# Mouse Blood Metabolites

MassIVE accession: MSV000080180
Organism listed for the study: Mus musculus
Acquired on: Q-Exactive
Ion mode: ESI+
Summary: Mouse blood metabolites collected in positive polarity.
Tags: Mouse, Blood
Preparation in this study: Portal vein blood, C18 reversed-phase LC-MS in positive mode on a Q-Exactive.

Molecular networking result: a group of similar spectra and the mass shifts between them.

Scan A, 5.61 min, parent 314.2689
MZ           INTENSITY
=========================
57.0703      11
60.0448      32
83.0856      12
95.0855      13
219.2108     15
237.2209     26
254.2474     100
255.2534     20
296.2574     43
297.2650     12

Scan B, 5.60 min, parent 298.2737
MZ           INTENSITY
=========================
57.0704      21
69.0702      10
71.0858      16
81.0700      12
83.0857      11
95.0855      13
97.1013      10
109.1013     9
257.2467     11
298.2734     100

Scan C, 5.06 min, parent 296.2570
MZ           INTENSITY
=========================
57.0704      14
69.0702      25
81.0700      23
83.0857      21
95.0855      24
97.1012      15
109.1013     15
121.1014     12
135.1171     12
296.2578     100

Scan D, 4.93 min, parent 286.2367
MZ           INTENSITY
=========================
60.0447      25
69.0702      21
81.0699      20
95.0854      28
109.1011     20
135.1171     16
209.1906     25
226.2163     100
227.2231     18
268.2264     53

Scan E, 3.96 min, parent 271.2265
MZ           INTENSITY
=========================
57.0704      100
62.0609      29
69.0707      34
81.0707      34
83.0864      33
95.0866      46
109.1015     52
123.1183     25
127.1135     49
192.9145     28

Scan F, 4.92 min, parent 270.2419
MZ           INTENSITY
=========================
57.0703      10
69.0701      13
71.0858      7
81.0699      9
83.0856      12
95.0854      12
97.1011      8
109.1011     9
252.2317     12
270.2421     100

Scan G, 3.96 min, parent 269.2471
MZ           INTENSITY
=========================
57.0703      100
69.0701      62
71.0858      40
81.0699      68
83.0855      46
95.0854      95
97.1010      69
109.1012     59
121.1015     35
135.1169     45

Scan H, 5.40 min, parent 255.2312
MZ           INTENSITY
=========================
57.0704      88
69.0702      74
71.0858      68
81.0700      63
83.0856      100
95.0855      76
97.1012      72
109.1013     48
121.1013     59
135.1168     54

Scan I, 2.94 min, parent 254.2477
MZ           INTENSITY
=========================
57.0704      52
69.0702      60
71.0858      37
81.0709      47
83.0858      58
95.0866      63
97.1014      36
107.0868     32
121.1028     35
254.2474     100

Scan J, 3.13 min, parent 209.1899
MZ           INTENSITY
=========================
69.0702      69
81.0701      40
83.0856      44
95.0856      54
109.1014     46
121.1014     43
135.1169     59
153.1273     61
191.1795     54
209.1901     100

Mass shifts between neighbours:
H = I +O -HN (0.9835)
C = H +C2H3N (41.0258)
B = H +C2H5N (43.0425)
H = J +C2H6O (46.0413)
C = F +C2H2 (26.0151)
C = G +CHN (27.0100)
D = F +O (15.9947)
A = F +C2H4O (44.0270)
E = G +O -CH2 (1.9794)

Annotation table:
H: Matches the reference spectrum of FA 16:1: C16H30O2, ion [M+H]+.
I: Composition C16H32NO+; not identified further. (p = 1.00)
C: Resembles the [M+H]+ spectrum of FA 18:2;O (m/z 297.2424); the precursor differs by +HN -O. Likely C18H33NO2, observed as [M+H]+. Likely change: O replaced by NH (such as acid to amide). The scaffold is a hypothesis.
B: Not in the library, but it fragments like FA 18:1 amide offset by +15.9949 = +O. Formula C18H35NO2, [M+H]+. The formula is firmer than the structure.
J: Peaks explained: 153.1273 C10H17O+, 135.1169 C10H15+, 95.0856 C7H11+, 69.0702 C5H9+. Formula only (level 4): ion C14H25O+; adduct uncertain.
F: Composition C16H32NO2+; not identified further. (p = 1.00)
G: Peaks explained: 95.0854 C7H11+, 57.0703 C4H9+. Composition C17H33O2+; not identified further. (p = 1.00)
D: Likely formula C16H31NO3 ([M+H]+, ion C16H32NO3+).
A: Likely formula C18H35NO3 ([M+H]+, ion C18H36NO3+).
E: Composition C16H31O3+; not identified further.
